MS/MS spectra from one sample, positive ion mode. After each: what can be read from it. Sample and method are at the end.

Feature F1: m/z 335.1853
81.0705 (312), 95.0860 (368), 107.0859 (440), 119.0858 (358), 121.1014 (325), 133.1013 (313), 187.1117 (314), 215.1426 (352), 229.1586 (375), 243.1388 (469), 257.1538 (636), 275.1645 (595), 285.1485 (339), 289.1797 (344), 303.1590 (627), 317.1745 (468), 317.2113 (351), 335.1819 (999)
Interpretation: Not annotated. Observed at 556 s.

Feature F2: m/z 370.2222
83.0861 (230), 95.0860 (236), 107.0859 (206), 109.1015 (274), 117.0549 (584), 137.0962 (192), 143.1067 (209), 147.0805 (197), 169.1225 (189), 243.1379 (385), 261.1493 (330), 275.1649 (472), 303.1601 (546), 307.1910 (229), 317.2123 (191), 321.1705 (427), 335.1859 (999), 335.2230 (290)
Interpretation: C19H32NO6+; most likely C19H28O6 as [M+NH4]+. No structure assigned. Estimated probability 0.95. Observed at 560 s.
Annotated peaks: 335.1859 C19H27O5+ (loss of H2O + NH3); 321.1705 C18H25O5+ (loss of CH7NO); 307.1910 C18H27O4+ (loss of CH5NO2); 303.1601 C18H23O4+ (loss of CH9NO2); 275.1649 C17H23O3+ (loss of C2H9NO3); 261.1493 C16H21O3+; 243.1379 C16H19O2+; 169.1225 C10H17O2+; 147.0805 C10H11O+; 143.1067 C8H15O2+; 137.0962 C9H13O+; 117.0549 C5H9O3+; 109.1015 C8H13+; 107.0859 C8H11+; 95.0860 C7H11+; 83.0861 C6H11+

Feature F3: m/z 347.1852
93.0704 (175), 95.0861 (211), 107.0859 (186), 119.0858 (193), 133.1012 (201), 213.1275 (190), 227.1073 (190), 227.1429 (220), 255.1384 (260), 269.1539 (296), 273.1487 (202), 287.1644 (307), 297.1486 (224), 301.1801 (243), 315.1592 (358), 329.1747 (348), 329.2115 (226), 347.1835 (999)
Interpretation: No confident match or formula. Observed at 561 s.

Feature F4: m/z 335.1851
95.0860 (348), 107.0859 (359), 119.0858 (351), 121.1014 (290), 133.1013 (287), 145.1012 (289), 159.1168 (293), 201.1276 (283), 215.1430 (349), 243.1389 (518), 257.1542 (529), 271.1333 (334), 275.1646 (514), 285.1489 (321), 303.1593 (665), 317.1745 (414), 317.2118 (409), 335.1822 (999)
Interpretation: Unknown. Observed at 562 s.

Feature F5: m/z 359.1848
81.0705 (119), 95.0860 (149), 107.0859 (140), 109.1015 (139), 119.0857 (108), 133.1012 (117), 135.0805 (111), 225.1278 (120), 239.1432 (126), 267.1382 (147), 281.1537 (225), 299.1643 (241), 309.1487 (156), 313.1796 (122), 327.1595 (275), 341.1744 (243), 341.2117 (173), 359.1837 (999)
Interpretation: Ion formula C21H27O5+; adduct and structure open. Estimated probability 1.00. Observed at 564 s.
Annotated peaks: 359.1837 precursor; 341.1744 C21H25O4+ (loss of H2O); 327.1595 C20H23O4+ (loss of CH4O); 313.1796 C20H25O3+ (loss of CH2O2); 309.1487 C20H21O3+ (loss of CH6O2); 299.1643 C19H23O3+ (loss of C2H4O2); 281.1537 C19H21O2+ (loss of C2H6O3); 267.1382 C18H19O2+ (loss of C3H8O3); 239.1432 C17H19O+; 225.1278 C16H17O+; 119.0857 C9H11+; 109.1015 C8H13+; 107.0859 C8H11+; 95.0860 C7H11+; 81.0705 C6H9+

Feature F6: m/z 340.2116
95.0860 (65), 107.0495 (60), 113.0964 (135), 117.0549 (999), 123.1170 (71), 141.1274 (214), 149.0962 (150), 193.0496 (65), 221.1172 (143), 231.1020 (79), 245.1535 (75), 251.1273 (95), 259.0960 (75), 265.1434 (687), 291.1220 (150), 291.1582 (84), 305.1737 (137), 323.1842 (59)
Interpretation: C18H30NO5+; most likely C18H26O5 as [M+NH4]+. No structure assigned. Estimated probability 0.95. Observed at 565 s.
Annotated peaks: 265.1434 C15H21O4+ (loss of C3H9NO); 251.1273 C14H19O4+ (loss of C4H11NO); 245.1535 C16H21O2+ (loss of C2H9NO3); 221.1172 C13H17O3+; 149.0962 C10H13O+; 141.1274 C9H17O+; 123.1170 C9H15+; 117.0549 C5H9O3+; 113.0964 C7H13O+; 107.0495 C7H7O+; 95.0860 C7H11+

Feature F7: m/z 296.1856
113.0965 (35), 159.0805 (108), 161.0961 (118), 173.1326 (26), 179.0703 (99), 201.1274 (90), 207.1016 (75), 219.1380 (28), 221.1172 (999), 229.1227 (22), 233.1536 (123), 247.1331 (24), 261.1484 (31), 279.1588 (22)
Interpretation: Ion formula C16H26NO4+; adduct and structure open. Class: Benzene and substituted derivatives. Estimated probability 1.00. Observed at 565 s.
Annotated peaks: 233.1536 C15H21O2+ (loss of CH5NO2); 221.1172 C13H17O3+ (loss of C3H9NO); 207.1016 C12H15O3+ (loss of C4H11NO); 201.1274 C14H17O+ (loss of C2H9NO3); 179.0703 C10H11O3+; 161.0961 C11H13O+; 159.0805 C11H11O+

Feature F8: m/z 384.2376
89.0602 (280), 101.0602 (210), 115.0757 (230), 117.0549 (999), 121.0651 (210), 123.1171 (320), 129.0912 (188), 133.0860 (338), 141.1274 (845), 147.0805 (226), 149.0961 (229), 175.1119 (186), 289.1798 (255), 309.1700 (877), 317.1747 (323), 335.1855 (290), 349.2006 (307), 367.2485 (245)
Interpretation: C20H34NO6+; most likely C20H30O6 as [M+NH4]+. No structure assigned. Estimated probability 0.94. Observed at 566 s.
Annotated peaks: 349.2006 C20H29O5+ (loss of H2O + NH3); 335.1855 C19H27O5+ (loss of CH7NO); 317.1747 C19H25O4+ (loss of CH9NO2); 309.1700 C17H25O5+ (loss of C3H9NO); 289.1798 C18H25O3+ (loss of C2H9NO3); 175.1119 C12H15O+; 149.0961 C10H13O+; 147.0805 C10H11O+; 141.1274 C9H17O+; 129.0912 C7H13O2+; 123.1171 C9H15+; 121.0651 C8H9O+; 117.0549 C5H9O3+; 115.0757 C6H11O2+; 101.0602 C5H9O2+; 89.0602 C4H9O2+

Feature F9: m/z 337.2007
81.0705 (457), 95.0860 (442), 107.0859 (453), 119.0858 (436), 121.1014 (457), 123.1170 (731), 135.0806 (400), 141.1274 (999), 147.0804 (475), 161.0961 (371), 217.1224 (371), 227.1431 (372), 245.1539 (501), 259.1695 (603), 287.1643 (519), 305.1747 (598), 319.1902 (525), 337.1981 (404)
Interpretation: Best ion formula, uncertain: C19H29O5+. Estimated probability 0.77. Observed at 568 s.
Annotated peaks: 337.1981 precursor; 319.1902 C19H27O4+ (loss of H2O); 305.1747 C18H25O4+ (loss of CH4O); 287.1643 C18H23O3+ (loss of CH6O2); 259.1695 C17H23O2+ (loss of C2H6O3); 245.1539 C16H21O2+ (loss of C3H8O3); 227.1431 C16H19O+; 217.1224 C14H17O2+; 161.0961 C11H13O+; 147.0804 C10H11O+; 141.1274 C9H17O+; 123.1170 C9H15+; 119.0858 C9H11+; 107.0859 C8H11+; 95.0860 C7H11+; 81.0705 C6H9+

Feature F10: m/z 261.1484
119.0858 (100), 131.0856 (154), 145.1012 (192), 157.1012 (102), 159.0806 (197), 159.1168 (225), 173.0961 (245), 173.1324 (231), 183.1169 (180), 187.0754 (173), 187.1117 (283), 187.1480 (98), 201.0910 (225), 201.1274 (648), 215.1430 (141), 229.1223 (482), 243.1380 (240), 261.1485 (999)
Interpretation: Ion formula C16H21O3+; adduct and structure open. Estimated probability 1.00. Observed at 568 s.
Annotated peaks: 261.1485 precursor; 243.1380 C16H19O2+ (loss of H2O); 229.1223 C15H17O2+ (loss of CH4O); 215.1430 C15H19O+ (loss of CH2O2); 201.1274 C14H17O+ (loss of C2H4O2); 201.0910 C13H13O2+ (loss of C3H8O); 187.1480 C14H19+ (loss of C2H2O3); 187.1117 C13H15O+ (loss of C3H6O2); 187.0754 C12H11O2+ (loss of C4H10O); 183.1169 C14H15+ (loss of C2H6O3); 173.1324 C13H17+ (loss of C3H4O3); 173.0961 C12H13O+ (loss of C4H8O2); 159.1168 C12H15+; 159.0806 C11H11O+; 157.1012 C12H13+; 131.0856 C10H11+; 119.0858 C9H11+

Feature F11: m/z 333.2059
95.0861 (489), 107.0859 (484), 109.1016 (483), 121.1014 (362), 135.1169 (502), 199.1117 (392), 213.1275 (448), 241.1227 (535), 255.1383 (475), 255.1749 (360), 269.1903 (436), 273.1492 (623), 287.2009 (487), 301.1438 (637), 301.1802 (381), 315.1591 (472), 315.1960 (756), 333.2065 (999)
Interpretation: Ion formula C20H29O4+; adduct and structure open. Estimated probability 1.00. Observed at 569 s.
Annotated peaks: 333.2065 precursor; 315.1960 C20H27O3+ (loss of H2O); 301.1802 C19H25O3+ (loss of CH4O); 287.2009 C19H27O2+ (loss of CH2O2); 273.1492 C17H21O3+ (loss of C3H8O); 269.1903 C19H25O+ (loss of CH2O2 + H2O); 255.1749 C18H23O+ (loss of C2H6O3); 255.1383 C17H19O2+ (loss of C3H10O2); 213.1275 C15H17O+; 199.1117 C14H15O+; 135.1169 C10H15+; 109.1016 C8H13+; 107.0859 C8H11+; 95.0861 C7H11+

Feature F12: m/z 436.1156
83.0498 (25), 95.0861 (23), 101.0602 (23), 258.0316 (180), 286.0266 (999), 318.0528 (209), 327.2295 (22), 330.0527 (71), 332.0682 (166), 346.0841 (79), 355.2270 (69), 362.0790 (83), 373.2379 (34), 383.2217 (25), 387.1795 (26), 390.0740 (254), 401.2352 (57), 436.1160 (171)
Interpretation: C21H23ClNO7+; most likely C21H22ClNO7 as [M+H]+. No structure assigned. Class: Benzene and substituted derivatives. Estimated probability 0.95. Observed at 571 s.
Candidates for C21H22ClNO7 [M+H]+, with the chance of each: CCOC(=O)c1c(COCC(=O)OC)nc(C)c(C(=O)OC)c1-c1ccccc1Cl (in silico): 0.19; CCOC(=O)c1c(C)nc(COCC(=O)O)c(C(=O)OCC)c1-c1ccccc1Cl (in silico): 0.03; other: 0.78
Annotated peaks: 436.1160 precursor; 390.0740 C19H17ClNO6+ (loss of C2H6O); 362.0790 C18H17ClNO5+ (loss of C3H6O2); 346.0841 C18H17ClNO4+ (loss of C3H6O3); 332.0682 C17H15ClNO4+; 330.0527 C17H13ClNO4+; 318.0528 C16H13ClNO4+; 286.0266 C15H9ClNO3+; 258.0316 C14H9ClNO2+

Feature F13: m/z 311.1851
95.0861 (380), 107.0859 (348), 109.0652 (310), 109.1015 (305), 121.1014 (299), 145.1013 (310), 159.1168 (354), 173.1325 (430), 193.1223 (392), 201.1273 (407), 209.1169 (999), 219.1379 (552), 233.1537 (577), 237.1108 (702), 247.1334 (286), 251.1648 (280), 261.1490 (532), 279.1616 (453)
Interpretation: Ion formula C17H27O5+; adduct and structure open. Estimated probability 1.00. Observed at 571 s.
Annotated peaks: 261.1490 C16H21O3+ (loss of CH6O2); 251.1648 C15H23O3+ (loss of C2H4O2); 247.1334 C15H19O3+ (loss of C2H8O2); 233.1537 C15H21O2+ (loss of C2H6O3); 219.1379 C14H19O2+ (loss of C3H8O3); 209.1169 C12H17O3+; 201.1273 C14H17O+; 193.1223 C12H17O2+; 173.1325 C13H17+; 159.1168 C12H15+; 109.1015 C8H13+; 109.0652 C7H9O+; 107.0859 C8H11+; 95.0861 C7H11+

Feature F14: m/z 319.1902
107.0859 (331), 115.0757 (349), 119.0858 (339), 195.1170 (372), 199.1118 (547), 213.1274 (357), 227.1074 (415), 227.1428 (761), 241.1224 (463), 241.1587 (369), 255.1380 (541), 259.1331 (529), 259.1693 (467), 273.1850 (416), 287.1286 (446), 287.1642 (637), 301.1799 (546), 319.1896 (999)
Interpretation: Ion formula C19H27O4+; adduct and structure open. Estimated probability 0.97. Observed at 574 s.
Annotated peaks: 319.1896 precursor; 301.1799 C19H25O3+ (loss of H2O); 287.1642 C18H23O3+ (loss of CH4O); 273.1850 C18H25O2+ (loss of CH2O2); 259.1693 C17H23O2+ (loss of C2H4O2); 259.1331 C16H19O3+ (loss of C3H8O); 255.1380 C17H19O2+ (loss of C2H8O2); 241.1587 C17H21O+ (loss of C2H6O3); 241.1224 C16H17O2+ (loss of C3H10O2); 227.1428 C16H19O+ (loss of C3H8O3); 213.1274 C15H17O+; 199.1118 C14H15O+; 119.0858 C9H11+; 115.0757 C6H11O2+; 107.0859 C8H11+

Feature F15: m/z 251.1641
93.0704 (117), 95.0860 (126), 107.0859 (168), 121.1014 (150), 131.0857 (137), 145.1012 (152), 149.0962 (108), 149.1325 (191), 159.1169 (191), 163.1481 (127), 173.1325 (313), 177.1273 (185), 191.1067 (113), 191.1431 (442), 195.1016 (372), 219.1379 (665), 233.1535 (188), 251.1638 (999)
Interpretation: C15H23O3+; most likely C15H22O3 as [M+H]+. No structure assigned. Estimated probability 0.96. Observed at 579 s.
Annotated peaks: 251.1638 precursor; 233.1535 C15H21O2+ (loss of H2O); 219.1379 C14H19O2+ (loss of CH4O); 195.1016 C11H15O3+ (loss of C4H8); 191.1431 C13H19O+ (loss of C2H4O2); 191.1067 C12H15O2+ (loss of C3H8O); 177.1273 C12H17O+ (loss of C3H6O2); 173.1325 C13H17+ (loss of C2H6O3); 163.1481 C12H19+ (loss of C3H4O3); 159.1169 C12H15+ (loss of C3H8O3); 149.1325 C11H17+; 149.0962 C10H13O+; 131.0857 C10H11+; 107.0859 C8H11+; 95.0860 C7H11+; 93.0704 C7H9+

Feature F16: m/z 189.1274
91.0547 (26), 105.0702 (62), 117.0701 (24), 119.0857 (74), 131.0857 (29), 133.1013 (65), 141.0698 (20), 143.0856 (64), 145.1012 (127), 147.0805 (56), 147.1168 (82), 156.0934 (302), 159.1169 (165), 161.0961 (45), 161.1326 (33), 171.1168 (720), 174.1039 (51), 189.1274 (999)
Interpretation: Ion formula C13H17O+; adduct and structure open. Estimated probability 1.00. Observed at 584 s.
Annotated peaks: 189.1274 precursor; 171.1168 C13H15+ (loss of H2O); 161.1326 C12H17+ (loss of CO); 161.0961 C11H13O+ (loss of C2H4); 159.1169 C12H15+ (loss of CH2O); 156.0934 C12H12+•; 147.1168 C11H15+ (loss of C2H2O); 147.0805 C10H11O+ (loss of C3H6); 143.0856 C11H11+ (loss of C2H6O); 131.0857 C10H11+ (loss of C3H6O); 119.0857 C9H11+ (loss of C4H6O); 105.0702 C8H9+ (loss of C5H8O)

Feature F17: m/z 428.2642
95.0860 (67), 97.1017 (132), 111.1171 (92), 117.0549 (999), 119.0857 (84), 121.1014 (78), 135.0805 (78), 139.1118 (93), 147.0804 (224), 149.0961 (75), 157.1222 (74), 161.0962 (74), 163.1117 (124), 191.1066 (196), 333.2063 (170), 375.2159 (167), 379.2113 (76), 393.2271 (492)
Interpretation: C22H38NO7+; most likely C22H34O7 as [M+NH4]+. No structure assigned. Estimated probability 0.92. Observed at 587 s.
Annotated peaks: 393.2271 C22H33O6+ (loss of H2O + NH3); 379.2113 C21H31O6+ (loss of CH7NO); 375.2159 C22H31O5+ (loss of 2 H2O + NH3); 333.2063 C20H29O4+ (loss of C2H9NO3); 191.1066 C12H15O2+; 163.1117 C11H15O+; 161.0962 C11H13O+; 157.1222 C9H17O2+; 149.0961 C10H13O+; 147.0804 C10H11O+; 139.1118 C9H15O+; 119.0857 C9H11+; 117.0549 C5H9O3+; 111.1171 C8H15+; 97.1017 C7H13+; 95.0860 C7H11+

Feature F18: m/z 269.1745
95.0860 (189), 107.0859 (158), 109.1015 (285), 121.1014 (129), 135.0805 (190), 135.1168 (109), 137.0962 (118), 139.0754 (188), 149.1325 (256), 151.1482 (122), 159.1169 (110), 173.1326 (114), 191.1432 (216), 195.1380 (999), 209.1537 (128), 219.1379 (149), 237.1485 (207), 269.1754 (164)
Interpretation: C15H25O4+; most likely C15H24O4 as [M+H]+. No structure assigned. Estimated probability 0.88. Observed at 588 s.
Annotated peaks: 269.1754 precursor; 237.1485 C14H21O3+ (loss of CH4O); 219.1379 C14H19O2+ (loss of CH6O2); 209.1537 C13H21O2+ (loss of C2H4O2); 195.1380 C12H19O2+ (loss of C3H6O2); 191.1432 C13H19O+ (loss of C2H6O3); 173.1326 C13H17+ (loss of C2H8O4); 159.1169 C12H15+; 151.1482 C11H19+; 149.1325 C11H17+; 139.0754 C8H11O2+; 137.0962 C9H13O+; 135.1168 C10H15+; 109.1015 C8H13+; 107.0859 C8H11+; 95.0860 C7H11+

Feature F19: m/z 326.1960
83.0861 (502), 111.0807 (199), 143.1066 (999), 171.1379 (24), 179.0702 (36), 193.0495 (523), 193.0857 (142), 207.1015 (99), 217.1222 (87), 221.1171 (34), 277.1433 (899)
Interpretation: C17H28NO5+; most likely C17H24O5 as [M+NH4]+. No structure assigned. Class: Benzene and substituted derivatives. Estimated probability 0.96. Observed at 591 s.
Candidates for C17H24O5 [M+NH4]+, with the chance of each: COC(=O)CCCC(C)(C)c1ccc(OCC(=O)OC)cc1: 0.13; other: 0.87
Annotated peaks: 277.1433 C16H21O4+ (loss of CH7NO); 217.1222 C14H17O2+; 207.1015 C12H15O3+; 193.0857 C11H13O3+; 143.1066 C8H15O2+; 111.0807 C7H11O+; 83.0861 C6H11+

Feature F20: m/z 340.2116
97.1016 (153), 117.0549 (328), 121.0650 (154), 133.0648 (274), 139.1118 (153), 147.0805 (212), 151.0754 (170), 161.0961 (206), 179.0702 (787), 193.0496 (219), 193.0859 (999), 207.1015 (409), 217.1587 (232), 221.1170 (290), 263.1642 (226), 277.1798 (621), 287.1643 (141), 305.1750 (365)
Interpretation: Ion formula C18H30NO5+; adduct and structure open. Estimated probability 1.00. Observed at 592 s.
Annotated peaks: 305.1750 C18H25O4+ (loss of H2O + NH3); 287.1643 C18H23O3+ (loss of 2 H2O + NH3); 277.1798 C17H25O3+ (loss of CH5NO2); 263.1642 C16H23O3+ (loss of C2H7NO2); 221.1170 C13H17O3+; 217.1587 C15H21O+; 207.1015 C12H15O3+; 193.0859 C11H13O3+; 179.0702 C10H11O3+; 161.0961 C11H13O+; 151.0754 C9H11O2+; 147.0805 C10H11O+; 139.1118 C9H15O+; 133.0648 C9H9O+; 121.0650 C8H9O+; 117.0549 C5H9O3+; 97.1016 C7H13+

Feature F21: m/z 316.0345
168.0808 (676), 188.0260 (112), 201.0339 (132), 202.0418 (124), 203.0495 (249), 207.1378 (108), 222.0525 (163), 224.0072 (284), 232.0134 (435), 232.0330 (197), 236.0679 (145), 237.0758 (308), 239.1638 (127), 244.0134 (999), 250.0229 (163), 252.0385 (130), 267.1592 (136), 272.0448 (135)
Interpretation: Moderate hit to Efavirenz, c1c(Cl)ccc2c1C(C#CC1CC1)(C(F)(F)F)OC(=O)N2; C14H9ClF3NO2 as [M+H]+. The formula is firmer than the structure. (Organoheterocyclic compounds > Benzoxazines). Observed at 593 s.
Annotated peaks: 272.0448 C13H10ClF3N+ (loss of CO2); 252.0385 C13H9ClF2N+ (loss of CHFO2); 250.0229 C13H7ClF2N+ (loss of CH3FO2); 244.0134 C11H6ClF3N+ (loss of C3H4O2); 237.0758 C13H10F3N+•; 236.0679 C13H9F3N+ (loss of CHClO2); 232.0134 C10H6ClF3N+ (loss of C4H4O2); 224.0072 C11H5ClF2N+ (loss of C3H5FO2); 222.0525 C12H7F3N+ (loss of C2H3ClO2); 202.0418 C12H9ClN+; 188.0260 C11H7ClN+; 168.0808 C12H10N+

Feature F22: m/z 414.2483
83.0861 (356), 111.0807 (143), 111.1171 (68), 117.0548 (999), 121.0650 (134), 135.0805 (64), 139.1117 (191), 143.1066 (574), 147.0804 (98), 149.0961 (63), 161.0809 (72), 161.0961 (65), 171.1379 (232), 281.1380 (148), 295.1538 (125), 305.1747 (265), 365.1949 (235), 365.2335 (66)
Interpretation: C21H36NO7+; most likely C21H32O7 as [M+NH4]+. No structure assigned. Estimated probability 0.98. Observed at 593 s.
Annotated peaks: 305.1747 C18H25O4+; 295.1538 C16H23O5+; 281.1380 C15H21O5+; 171.1379 C10H19O2+; 161.0961 C11H13O+; 161.0809 C7H13O4+; 149.0961 C10H13O+; 147.0804 C10H11O+; 143.1066 C8H15O2+; 139.1117 C9H15O+; 121.0650 C8H9O+; 117.0548 C5H9O3+; 111.1171 C8H15+; 111.0807 C7H11O+; 83.0861 C6H11+

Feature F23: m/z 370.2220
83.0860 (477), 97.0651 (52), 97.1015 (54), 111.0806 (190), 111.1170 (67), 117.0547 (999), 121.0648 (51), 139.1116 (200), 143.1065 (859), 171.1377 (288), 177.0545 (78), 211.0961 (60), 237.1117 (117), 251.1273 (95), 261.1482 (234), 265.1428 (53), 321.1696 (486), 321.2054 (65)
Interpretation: C19H32NO6+; most likely C19H28O6 as [M+NH4]+. No structure assigned. Estimated probability 0.98. Observed at 594 s.
Annotated peaks: 321.1696 C18H25O5+ (loss of CH7NO); 265.1428 C15H21O4+; 261.1482 C16H21O3+; 251.1273 C14H19O4+; 237.1117 C13H17O4+; 211.0961 C11H15O4+; 177.0545 C10H9O3+; 171.1377 C10H19O2+; 143.1065 C8H15O2+; 139.1116 C9H15O+; 121.0648 C8H9O+; 117.0547 C5H9O3+; 111.1170 C8H15+; 111.0806 C7H11O+; 97.1015 C7H13+; 97.0651 C6H9O+; 83.0860 C6H11+

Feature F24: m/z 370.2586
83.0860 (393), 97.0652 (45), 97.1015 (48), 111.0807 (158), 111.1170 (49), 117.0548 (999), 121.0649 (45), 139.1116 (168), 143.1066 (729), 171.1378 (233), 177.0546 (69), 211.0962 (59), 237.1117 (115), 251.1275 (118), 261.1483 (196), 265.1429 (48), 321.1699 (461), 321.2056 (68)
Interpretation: C20H36NO5+; most likely C20H32O5 as [M+NH4]+. No structure assigned. Estimated probability 0.94. Observed at 595 s.
Annotated peaks: 321.2056 C19H29O4+ (loss of CH7NO); 211.0962 C11H15O4+; 177.0546 C10H9O3+; 171.1378 C10H19O2+; 143.1066 C8H15O2+; 139.1116 C9H15O+; 121.0649 C8H9O+; 117.0548 C5H9O3+; 111.1170 C8H15+; 111.0807 C7H11O+; 97.1015 C7H13+; 97.0652 C6H9O+; 83.0860 C6H11+

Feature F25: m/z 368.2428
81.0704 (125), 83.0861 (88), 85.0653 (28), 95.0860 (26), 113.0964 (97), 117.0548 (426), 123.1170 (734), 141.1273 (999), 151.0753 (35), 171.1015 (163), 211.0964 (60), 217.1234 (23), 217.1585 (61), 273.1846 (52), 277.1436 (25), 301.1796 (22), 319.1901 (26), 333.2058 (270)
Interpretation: Ion formula C20H34NO5+; adduct and structure open. Estimated probability 1.00. Observed at 595 s.
Annotated peaks: 333.2058 C20H29O4+ (loss of H2O + NH3); 273.1846 C18H25O2+ (loss of C2H9NO3); 217.1585 C15H21O+; 211.0964 C11H15O4+; 171.1015 C9H15O3+; 141.1273 C9H17O+; 123.1170 C9H15+; 117.0548 C5H9O3+; 113.0964 C7H13O+; 83.0861 C6H11+; 81.0704 C6H9+

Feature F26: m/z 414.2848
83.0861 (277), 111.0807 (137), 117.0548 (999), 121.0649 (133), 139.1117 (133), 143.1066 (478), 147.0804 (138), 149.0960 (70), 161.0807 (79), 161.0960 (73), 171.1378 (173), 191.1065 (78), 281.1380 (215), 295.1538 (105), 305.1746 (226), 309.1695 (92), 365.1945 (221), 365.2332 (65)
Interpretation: C22H40NO6+; most likely C22H36O6 as [M+NH4]+. No structure assigned. Estimated probability 0.91. Observed at 596 s.
Annotated peaks: 365.2332 C21H33O5+ (loss of CH7NO); 191.1065 C12H15O2+; 171.1378 C10H19O2+; 161.0960 C11H13O+; 161.0807 C7H13O4+; 149.0960 C10H13O+; 147.0804 C10H11O+; 143.1066 C8H15O2+; 139.1117 C9H15O+; 121.0649 C8H9O+; 117.0548 C5H9O3+; 111.0807 C7H11O+; 83.0861 C6H11+

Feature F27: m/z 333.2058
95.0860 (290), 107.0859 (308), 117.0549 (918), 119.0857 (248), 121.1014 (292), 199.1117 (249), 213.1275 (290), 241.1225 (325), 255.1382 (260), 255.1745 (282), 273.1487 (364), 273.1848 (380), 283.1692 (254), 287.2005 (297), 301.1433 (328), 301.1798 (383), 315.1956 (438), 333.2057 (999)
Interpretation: Ion formula C20H29O4+; adduct and structure open. Estimated probability 1.00. Possibly an in-source product of F25. Observed at 598 s.
Annotated peaks: 333.2057 precursor; 315.1956 C20H27O3+ (loss of H2O); 301.1798 C19H25O3+ (loss of CH4O); 287.2005 C19H27O2+ (loss of CH2O2); 283.1692 C19H23O2+ (loss of CH6O2); 273.1848 C18H25O2+ (loss of C2H4O2); 273.1487 C17H21O3+ (loss of C3H8O); 255.1745 C18H23O+ (loss of C2H6O3); 255.1382 C17H19O2+ (loss of C3H10O2); 213.1275 C15H17O+; 199.1117 C14H15O+; 119.0857 C9H11+; 117.0549 C5H9O3+; 107.0859 C8H11+; 95.0860 C7H11+

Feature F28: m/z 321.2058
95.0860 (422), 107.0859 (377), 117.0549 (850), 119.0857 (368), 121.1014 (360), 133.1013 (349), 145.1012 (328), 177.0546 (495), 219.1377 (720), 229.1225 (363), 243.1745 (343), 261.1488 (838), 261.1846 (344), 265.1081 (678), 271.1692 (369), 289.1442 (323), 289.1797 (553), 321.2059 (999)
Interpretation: Ion formula C19H29O4+; adduct and structure open. Estimated probability 1.00. Observed at 599 s.
Annotated peaks: 321.2059 precursor; 289.1797 C18H25O3+ (loss of CH4O); 271.1692 C18H23O2+ (loss of CH6O2); 261.1846 C17H25O2+ (loss of C2H4O2); 261.1488 C16H21O3+ (loss of C3H8O); 243.1745 C17H23O+ (loss of C2H6O3); 219.1377 C14H19O2+; 177.0546 C10H9O3+; 119.0857 C9H11+; 117.0549 C5H9O3+; 107.0859 C8H11+; 95.0860 C7H11+

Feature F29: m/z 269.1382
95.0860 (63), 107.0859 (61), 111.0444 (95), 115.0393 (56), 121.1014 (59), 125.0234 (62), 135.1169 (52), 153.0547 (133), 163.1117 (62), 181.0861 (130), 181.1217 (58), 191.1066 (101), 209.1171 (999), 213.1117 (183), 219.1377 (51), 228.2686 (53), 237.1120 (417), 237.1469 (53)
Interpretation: Ion formula C14H21O5+; adduct and structure open. Estimated probability 1.00. Observed at 601 s.
Annotated peaks: 237.1120 C13H17O4+ (loss of CH4O); 213.1117 C11H17O4+ (loss of C3H4O); 209.1171 C12H17O3+ (loss of C2H4O2); 191.1066 C12H15O2+ (loss of C2H6O3); 181.1217 C11H17O2+ (loss of C3H4O3); 181.0861 C10H13O3+ (loss of C4H8O2); 163.1117 C11H15O+; 153.0547 C8H9O3+; 135.1169 C10H15+; 125.0234 C6H5O3+; 115.0393 C5H7O3+; 111.0444 C6H7O2+; 107.0859 C8H11+; 95.0860 C7H11+

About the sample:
Source given for the study: environmental samples
Acquired on: Q Exactive
Preparation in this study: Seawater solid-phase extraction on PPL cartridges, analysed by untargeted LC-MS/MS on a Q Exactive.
Material: coastal sea water DOM
Extract: PPL solid-phase extraction
Data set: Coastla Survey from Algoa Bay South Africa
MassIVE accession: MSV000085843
